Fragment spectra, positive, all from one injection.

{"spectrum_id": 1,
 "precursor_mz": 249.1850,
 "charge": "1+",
 "peakList": [[249.1847, 999, "C16H25O2+ precursor"], [207.1378, 51, "C13H19O2+ (loss of C3H6)"], [194.1258, 52], [193.1222, 776, "C12H17O2+ (loss of C4H8)"], [137.0596, 59, "C8H9O2+ (loss of C8H16)"], [57.0703, 32, "C4H9+ (loss of C12H16O2)"]]}
Call: The ion is C16H25O2+. (p = 1.00). Eluted at 1120 s.

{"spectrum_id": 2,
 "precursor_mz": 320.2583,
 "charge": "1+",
 "peakList": [[320.2580, 544, "C20H34NO2+ precursor"], [302.2474, 222, "C20H32NO+ (loss of H2O)"], [284.2369, 224, "C20H30N+ (loss of 2 H2O)"], [269.2265, 370], [149.1324, 999, "C11H17+ (loss of C9H17NO2)"], [135.1168, 290, "C10H15+ (loss of C10H19NO2)"], [133.1011, 223, "C10H13+ (loss of C10H21NO2)"], [123.1167, 578, "C9H15+ (loss of C11H19NO2)"], [121.1011, 189, "C9H13+ (loss of C11H21NO2)"], [107.0853, 193, "C8H11+"]]}
Call: C20H34NO2+; most likely C20H33NO2 as [M+H]+. No structure assigned. (p = 0.92). Eluted at 1120 s.

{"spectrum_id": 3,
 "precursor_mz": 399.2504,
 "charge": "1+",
 "peakList": [[200.0762, 55], [199.0730, 999, "C6H16O5P+"], [143.0104, 663, "C2H8O5P+"], [124.9998, 227, "C2H6O4P+"], [101.0959, 852, "C6H13O+"], [98.9839, 635, "H4O4P+"], [83.0853, 599, "C6H11+"], [59.0490, 82, "C3H7O+"], [57.0696, 836, "C4H9+"], [55.0540, 290, "C4H7+"]]}
Call: Putatively Tri(butoxyethyl)phosphate (C18H39O7P, [M+H]+): C(C)CCOCCOP(=O)(OCCOCCCC)OCCOCCCC. Eluted at 1130 s.

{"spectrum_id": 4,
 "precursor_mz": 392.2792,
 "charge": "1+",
 "peakList": [[392.2795, 72, "C23H38NO4+ precursor"], [294.1782, 184], [293.1745, 999, "C17H25O4+ (loss of C6H13N)"], [266.1830, 129], [265.1797, 805, "C16H25O3+ (loss of C7H13NO)"], [237.1122, 315, "C13H17O4+ (loss of C10H21N)"], [209.1172, 83, "C12H17O3+ (loss of C11H21NO)"], [182.1176, 110, "C10H16NO2+"], [167.1067, 185, "C10H15O2+"], [100.1119, 306, "C6H14N+"]]}
Call: C23H38NO4+; most likely C23H37NO4 as [M+H]+. No structure assigned. (p = 0.94). Eluted at 1131 s.

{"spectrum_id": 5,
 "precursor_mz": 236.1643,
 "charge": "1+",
 "peakList": [[236.1642, 999, "C14H22NO2+ precursor"], [219.1616, 124, "C14H21NO+•"], [191.1668, 328, "C13H21N+•"], [178.1226, 97, "C11H16NO+ (loss of C3H6O)"], [176.1433, 390, "C12H18N+ (loss of C2H4O2)"], [166.0862, 295, "C9H12NO2+ (loss of C5H10)"], [163.0992, 334, "C10H13NO+•"], [162.0914, 171, "C10H12NO+ (loss of C4H10O)"], [161.1201, 73, "C11H15N+•"], [136.0757, 74, "C8H10NO+ (loss of C6H12O)"]]}
Call: C14H22NO2+; most likely C14H21NO2 as [M+H]+. No structure assigned. (p = 0.94). Eluted at 1132 s.

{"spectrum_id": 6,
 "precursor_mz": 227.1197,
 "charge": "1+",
 "peakList": [[227.1197, 194, "C13H20ClO+ precursor"], [192.1463, 32], [191.1429, 999, "C13H19O+ (loss of HCl)"], [173.1324, 83, "C13H17+ (loss of H3ClO)"], [163.1481, 134, "C12H19+ (loss of CHClO)"], [135.0804, 100, "C9H11O+ (loss of C4H9Cl)"], [121.1010, 92, "C9H13+ (loss of C4H7ClO)"], [57.0696, 47, "C4H9+ (loss of C9H11ClO)"]]}
Call: C13H20ClO+; most likely C13H19ClO as [M+H]+. No structure assigned. (p = 0.95). Eluted at 1133 s.

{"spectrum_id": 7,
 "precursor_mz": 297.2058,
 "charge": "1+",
 "peakList": [[265.1796, 170, "C16H25O3+ (loss of CH4O)"], [238.1882, 130], [237.1847, 999, "C15H25O2+ (loss of C2H4O2)"], [223.1328, 150, "C13H19O3+ (loss of C4H10O)"], [213.1120, 99, "C11H17O4+ (loss of C6H12)"], [209.1172, 59, "C12H17O3+ (loss of C5H12O)"], [181.1223, 102, "C11H17O2+ (loss of C6H12O2)"], [155.0702, 87, "C8H11O3+ (loss of C9H18O)"], [115.0388, 147, "C5H7O3+ (loss of C12H22O)"], [57.0696, 100, "C4H9+"]]}
Call: The ion is C17H29O4+. (p = 0.95). Eluted at 1135 s.

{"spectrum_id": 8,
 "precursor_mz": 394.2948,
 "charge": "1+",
 "peakList": [[348.2893, 383, "C22H38NO2+ (loss of CH2O2)"], [266.2112, 150, "C16H28NO2+ (loss of C7H12O2)"], [249.1848, 259, "C16H25O2+ (loss of C7H15NO2)"], [221.1172, 140, "C13H17O3+ (loss of C10H23NO)"], [193.1222, 999, "C12H17O2+"], [182.1174, 331, "C10H16NO2+"], [179.1066, 146, "C11H15O2+"], [167.1066, 669, "C10H15O2+"], [100.1119, 341, "C6H14N+"], [100.0391, 302, "C4H6NO2+"]]}
Call: The ion is C23H40NO4+. (p = 1.00). Eluted at 1135 s.

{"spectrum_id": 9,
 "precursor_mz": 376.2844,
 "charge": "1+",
 "peakList": [[277.1794, 61, "C17H25O3+ (loss of C6H13N)"], [222.1204, 144], [221.1170, 999, "C13H17O3+ (loss of C10H21N)"], [193.1222, 47, "C12H17O2+ (loss of C11H21NO)"], [182.1174, 285, "C10H16NO2+ (loss of C13H22O)"], [175.1116, 38], [165.0546, 39], [100.1118, 149, "C6H14N+"], [100.0391, 110, "C4H6NO2+"], [85.0281, 89, "C4H5O2+"]]}
Call: The ion is C23H38NO3+. (p = 0.97). Eluted at 1139 s.

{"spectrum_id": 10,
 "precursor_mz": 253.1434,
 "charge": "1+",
 "peakList": [[221.1169, 679, "C13H17O3+ (loss of CH4O)"], [193.1221, 999, "C12H17O2+ (loss of C2H4O2)"], [165.0545, 115, "C9H9O3+ (loss of C5H12O)"], [137.0596, 96, "C8H9O2+ (loss of C6H12O2)"], [115.0387, 65, "C5H7O3+ (loss of C9H14O)"]]}
Call: C14H21O4+; most likely C14H20O4 as [M+H]+. No structure assigned. (p = 0.98). Eluted at 1139 s.
Possible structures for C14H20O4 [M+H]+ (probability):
- 9% COC(=O)CCC(=O)C1=C(C)C(=O)CCC1(C)C (in silico)
- 7% COC(=O)C1(C)CC2C(=O)CC1(C)C(=O)C2(C)C
- 84% not listed

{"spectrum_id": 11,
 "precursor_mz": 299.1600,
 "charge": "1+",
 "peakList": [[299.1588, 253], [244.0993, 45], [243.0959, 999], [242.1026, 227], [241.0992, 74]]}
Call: Unassigned. Eluted at 1140 s.

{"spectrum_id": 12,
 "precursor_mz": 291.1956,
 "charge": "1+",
 "peakList": [[291.1956, 176, "C18H27O3+ precursor"], [259.1693, 55, "C17H23O2+ (loss of CH4O)"], [250.1884, 123], [249.1850, 999, "C16H25O2+ (loss of C2H2O)"], [231.1745, 68, "C16H23O+ (loss of C2H4O2)"], [217.1588, 75, "C15H21O+ (loss of C3H6O2)"], [213.1639, 32], [175.1120, 50, "C12H15O+ (loss of C6H12O2)"], [161.0963, 38]]}
Call: The ion is C18H27O3+. (p = 1.00). Eluted at 1141 s.

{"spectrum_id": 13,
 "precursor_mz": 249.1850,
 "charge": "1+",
 "peakList": [[249.1847, 999, "C16H25O2+ precursor"], [207.1378, 106, "C13H19O2+ (loss of C3H6)"], [193.1222, 508, "C12H17O2+ (loss of C4H8)"], [189.1637, 112, "C14H21+ (loss of C2H4O2)"], [179.1067, 117, "C11H15O2+ (loss of C5H10)"], [149.1324, 71, "C11H17+ (loss of C5H8O2)"], [147.1168, 162, "C11H15+ (loss of C5H10O2)"], [135.1168, 98, "C10H15+ (loss of C6H10O2)"], [133.1011, 139, "C10H13+ (loss of C6H12O2)"], [121.1011, 75, "C9H13+ (loss of C7H12O2)"]]}
Call: The ion is C16H25O2+. (p = 1.00) Possibly an in-source product of scan 12. Eluted at 1145 s.

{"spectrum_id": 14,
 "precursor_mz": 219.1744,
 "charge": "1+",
 "peakList": [[219.1741, 999, "C15H23O+ precursor"], [203.1429, 101, "C14H19O+ (loss of CH4)"], [191.1067, 8], [177.1274, 5, "C12H17O+ (loss of C3H6)"], [177.0911, 11], [173.1327, 6, "C13H17+ (loss of C2H6O)"], [173.0961, 6], [163.1117, 102, "C11H15O+ (loss of C4H8)"], [159.1169, 9, "C12H15+ (loss of C3H8O)"], [145.1012, 5, "C11H13+ (loss of C4H10O)"]]}
Call: The ion is C15H23O+. (p = 1.00). Eluted at 1151 s.

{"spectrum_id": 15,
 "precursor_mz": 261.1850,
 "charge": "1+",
 "peakList": [[261.1848, 999, "C17H25O2+ precursor"], [219.1744, 70, "C15H23O+ (loss of C2H2O)"], [205.1224, 145, "C13H17O2+ (loss of C4H8)"], [187.1118, 18, "C13H15O+ (loss of C4H10O)"], [177.1275, 16, "C12H17O+ (loss of C5H8O)"], [169.1013, 17], [163.1118, 41, "C11H15O+ (loss of C6H10O)"], [149.0598, 15, "C9H9O2+ (loss of C8H16)"], [145.1013, 14, "C11H13+ (loss of C6H12O2)"], [57.0697, 50, "C4H9+"]]}
Call: The ion is C17H25O2+. (p = 0.99). Eluted at 1179 s.

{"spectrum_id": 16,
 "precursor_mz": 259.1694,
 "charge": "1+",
 "peakList": [[259.1691, 999, "C17H23O2+ precursor"], [204.1100, 66], [203.1066, 665, "C13H15O2+ (loss of C4H8)"], [188.0832, 97, "C12H12O2+•"], [175.1118, 30, "C12H15O+ (loss of C5H8O)"], [57.0697, 46, "C4H9+"]]}
Call: The ion is C17H23O2+. (p = 0.99). Eluted at 1182 s.

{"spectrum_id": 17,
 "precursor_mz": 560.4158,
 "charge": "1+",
 "peakList": [[305.2471, 336, "C20H33O2+"], [262.2246, 152], [261.2211, 746, "C18H29O+"], [165.0910, 352, "C10H13O2+"], [147.0804, 217, "C10H11O+"], [133.0859, 649], [121.0647, 577, "C8H9O+"], [89.0595, 999], [85.1009, 332, "C6H13+"], [71.0853, 190, "C5H11+"]]}
Call: C30H58NO8+; most likely C30H54O8 as [M+NH4]+. No structure assigned. (p = 0.98). Eluted at 1186 s.
Possible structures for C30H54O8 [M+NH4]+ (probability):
- 14% CCCCCCCCCCc1ccc(OCCOCCOCCOCCOCCOCCOCCO)cc1 (in silico)
- 4% CCCCCCCC(C)(C)c1ccc(OCCOCCOCCOCCOCCOCCOCCO)cc1 (in silico)
- 82% not listed

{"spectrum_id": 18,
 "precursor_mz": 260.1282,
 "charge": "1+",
 "peakList": [[260.1282, 999, "C15H18NO3+ precursor"], [246.1127, 36, "C14H16NO3+ (loss of CH2)"], [201.1143, 7], [200.1072, 12, "C13H14NO+ (loss of C2H4O2)"], [187.0953, 35], [186.0914, 160, "C12H12NO+ (loss of C3H6O2)"], [159.0807, 5], [145.0648, 6]]}
Call: The ion is C15H18NO3+. (p = 0.99). Eluted at 1196 s.

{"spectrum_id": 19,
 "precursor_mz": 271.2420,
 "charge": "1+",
 "peakList": [[271.2420, 999, "C20H31+ precursor"], [215.1795, 80, "C16H23+ (loss of C4H8)"], [201.1639, 79, "C15H21+ (loss of C5H10)"], [175.1483, 107, "C13H19+ (loss of C7H12)"], [173.1326, 56, "C13H17+ (loss of C7H14)"], [161.1327, 51, "C12H17+ (loss of C8H14)"], [147.1170, 51, "C11H15+ (loss of C9H16)"], [135.1169, 45, "C10H15+ (loss of C10H16)"], [123.1169, 45, "C9H15+ (loss of C11H16)"], [95.0854, 79, "C7H11+ (loss of C13H20)"]]}
Call: The ion is C20H31+. (p = 1.00). Eluted at 1199 s.

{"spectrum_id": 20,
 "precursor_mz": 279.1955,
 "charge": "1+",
 "peakList": [[279.1953, 687, "C17H27O3+ precursor"], [223.1327, 999, "C13H19O3+ (loss of C4H8)"], [205.1586, 668, "C14H21O+ (loss of C3H6O2)"], [191.1066, 147, "C12H15O2+ (loss of C5H12O)"], [167.0703, 147, "C9H11O3+ (loss of C8H16)"], [163.1117, 161, "C11H15O+ (loss of C6H12O2)"], [155.0703, 122, "C8H11O3+ (loss of C9H16)"], [149.0961, 493, "C10H13O+ (loss of C7H14O2)"], [115.0388, 126, "C5H7O3+ (loss of C12H20)"], [69.0697, 152, "C5H9+"]]}
Call: The ion is C17H27O3+. (p = 1.00). Eluted at 1201 s.

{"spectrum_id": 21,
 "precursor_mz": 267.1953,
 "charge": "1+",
 "peakList": [[211.1327, 660, "C12H19O3+ (loss of C4H8)"], [179.1065, 409, "C11H15O2+ (loss of C5H12O)"], [155.0702, 999, "C8H11O3+ (loss of C8H16)"], [151.1116, 45, "C10H15O+ (loss of C6H12O2)"], [141.0546, 453, "C7H9O3+ (loss of C9H18)"], [137.0960, 267, "C9H13O+ (loss of C7H14O2)"], [123.0439, 255, "C7H7O2+ (loss of C9H20O)"], [95.0489, 132, "C6H7O+ (loss of C10H20O2)"], [57.0696, 222, "C4H9+"]]}
Call: The ion is C16H27O3+. (p = 0.95). Eluted at 1214 s.

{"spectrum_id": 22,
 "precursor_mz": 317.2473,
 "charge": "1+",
 "peakList": [[317.2472, 999, "C21H33O2+ precursor"], [285.2211, 185, "C20H29O+ (loss of CH4O)"], [243.2103, 300, "C18H27+ (loss of C3H6O2)"], [189.1637, 410, "C14H21+ (loss of C7H12O2)"], [187.1480, 222, "C14H19+ (loss of C7H14O2)"], [173.1324, 202, "C13H17+ (loss of C8H16O2)"], [147.1168, 279, "C11H15+ (loss of C10H18O2)"], [133.1011, 272, "C10H13+ (loss of C11H20O2)"], [119.0854, 249, "C9H11+ (loss of C12H22O2)"], [95.0853, 193, "C7H11+"]]}
Call: The ion is C21H33O2+. (p = 1.00). Eluted at 1215 s.

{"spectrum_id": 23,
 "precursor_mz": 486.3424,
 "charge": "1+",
 "peakList": [[291.2314, 72, "C19H31O2+ (loss of C7H17NO5)"], [247.2052, 205, "C17H27O+"], [165.0907, 76, "C10H13O2+"], [147.0802, 48, "C10H11O+"], [135.0802, 43, "C9H11O+"], [121.0646, 177, "C8H9O+"], [117.0543, 999, "C5H9O3+"], [85.1008, 91, "C6H13+"], [71.0852, 103, "C5H11+"], [59.0489, 86, "C3H7O+"]]}
Call: The ion is C26H48NO7+. (p = 0.99). Eluted at 1216 s.

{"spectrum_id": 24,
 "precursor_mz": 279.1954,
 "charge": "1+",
 "peakList": [[279.1949, 427, "C17H27O3+ precursor"], [223.1324, 526, "C13H19O3+ (loss of C4H8)"], [219.1740, 283, "C15H23O+ (loss of C2H4O2)"], [205.1583, 999, "C14H21O+ (loss of C3H6O2)"], [191.1064, 622, "C12H15O2+ (loss of C5H12O)"], [167.0700, 357, "C9H11O3+ (loss of C8H16)"], [163.1115, 280, "C11H15O+ (loss of C6H12O2)"], [149.0959, 587, "C10H13O+ (loss of C7H14O2)"], [115.0387, 370, "C5H7O3+ (loss of C12H20)"], [69.0696, 333, "C5H9+"]]}
Call: The ion is C17H27O3+. (p = 1.00). Eluted at 1226 s.

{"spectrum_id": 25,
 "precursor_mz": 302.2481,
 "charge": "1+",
 "peakList": [[302.2479, 999, "C20H32NO+ precursor"], [285.2452, 121, "C20H31N+•"], [284.2375, 36, "C20H30N+ (loss of H2O)"], [270.2217, 69, "C19H28N+ (loss of CH4O)"], [243.1954, 30], [242.1905, 36, "C17H24N+ (loss of C3H8O)"], [194.1539, 27, "C12H20NO+ (loss of C8H12)"], [193.1462, 48, "C12H19NO+•"], [177.1514, 36, "C12H19N+•"], [109.1011, 133, "C8H13+ (loss of C12H19NO)"]]}
Call: The ion is C20H32NO+. (p = 1.00). Eluted at 1229 s.

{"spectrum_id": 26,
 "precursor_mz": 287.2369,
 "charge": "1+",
 "peakList": [[287.2365, 999, "C20H31O+ precursor"], [269.2260, 194, "C20H29+ (loss of H2O)"], [241.1951, 63, "C18H25+ (loss of C2H6O)"], [229.1948, 123, "C17H25+ (loss of C3H6O)"], [187.1480, 51, "C14H19+ (loss of C6H12O)"], [149.1324, 71, "C11H17+ (loss of C9H14O)"], [147.1167, 65, "C11H15+ (loss of C9H16O)"], [135.1167, 55, "C10H15+ (loss of C10H16O)"], [95.0852, 60, "C7H11+ (loss of C13H20O)"], [81.0696, 65, "C6H9+"]]}
Call: The ion is C20H31O+. (p = 1.00). Eluted at 1237 s.

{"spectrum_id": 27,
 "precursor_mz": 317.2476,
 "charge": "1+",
 "peakList": [[317.2476, 999, "C21H33O2+ precursor"], [243.2107, 409, "C18H27+ (loss of C3H6O2)"], [189.1639, 436, "C14H21+ (loss of C7H12O2)"], [187.1483, 274, "C14H19+ (loss of C7H14O2)"], [173.1326, 298, "C13H17+ (loss of C8H16O2)"], [147.1170, 329, "C11H15+ (loss of C10H18O2)"], [133.1013, 309, "C10H13+ (loss of C11H20O2)"], [119.0855, 287, "C9H11+ (loss of C12H22O2)"], [109.1011, 240, "C8H13+"], [95.0854, 277, "C7H11+"]]}
Call: The ion is C21H33O2+. (p = 1.00). Eluted at 1247 s.

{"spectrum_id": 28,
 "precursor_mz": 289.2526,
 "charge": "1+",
 "peakList": [[289.2529, 999, "C20H33O+ precursor"], [271.2425, 113, "C20H31+ (loss of H2O)"], [215.1797, 28, "C16H23+ (loss of C4H10O)"], [189.1640, 22, "C14H21+ (loss of C6H12O)"], [163.1484, 24, "C12H19+ (loss of C8H14O)"], [149.1328, 37, "C11H17+ (loss of C9H16O)"], [135.1170, 24, "C10H15+ (loss of C10H18O)"], [123.1170, 26, "C9H15+ (loss of C11H18O)"], [109.1012, 23, "C8H13+ (loss of C12H20O)"], [95.0855, 21, "C7H11+ (loss of C13H22O)"]]}
Call: The ion is C20H33O+. Likely class: Prenol lipids. (p = 1.00). Eluted at 1250 s.

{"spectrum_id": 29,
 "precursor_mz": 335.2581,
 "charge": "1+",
 "peakList": [[303.2316, 983, "C20H31O2+ (loss of CH4O)"], [285.2210, 999, "C20H29O+ (loss of CH6O2)"], [267.2104, 486, "C20H27+ (loss of CH8O3)"], [257.2261, 908, "C19H29+ (loss of C2H6O3)"], [179.1065, 416, "C11H15O2+ (loss of C10H20O)"], [147.1168, 444, "C11H15+ (loss of C10H20O3)"], [135.1167, 404, "C10H15+"], [133.1009, 431, "C10H13+"], [109.1010, 414, "C8H13+"], [97.0645, 500]]}
Call: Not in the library, but it fragments like a known compound (CC(C)=CCCC(C)C1CCC(C)C12CC=C(C(=O)O)C(O)C2) offset by +14.0157 = +CH2. (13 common, 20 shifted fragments) That gives C21H34O3 ([M+H]+). Treat the relationship as a lead only. Eluted at 1256 s.

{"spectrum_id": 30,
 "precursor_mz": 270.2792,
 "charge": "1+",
 "peakList": [[270.2788, 999, "C17H36NO+ precursor"], [228.1840, 17], [227.1795, 9], [214.1672, 23], [213.1639, 11], [200.1520, 17], [172.1210, 9], [85.1008, 46, "C6H13+ (loss of C11H23NO)"], [71.0852, 44, "C5H11+ (loss of C12H25NO)"], [57.0704, 29, "C4H9+"]]}
Call: The ion is C17H36NO+. (p = 0.98). Eluted at 1276 s.

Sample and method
Species: Ostreopsis
Instrument: LTQ Orbitrap Elite
Run details: material: culture supernatant; extract: PPL solid phase extraction at pH 2
Data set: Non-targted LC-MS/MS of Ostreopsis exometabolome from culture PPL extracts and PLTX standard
Keywords: Ostreopsis, DOM, exometabolome
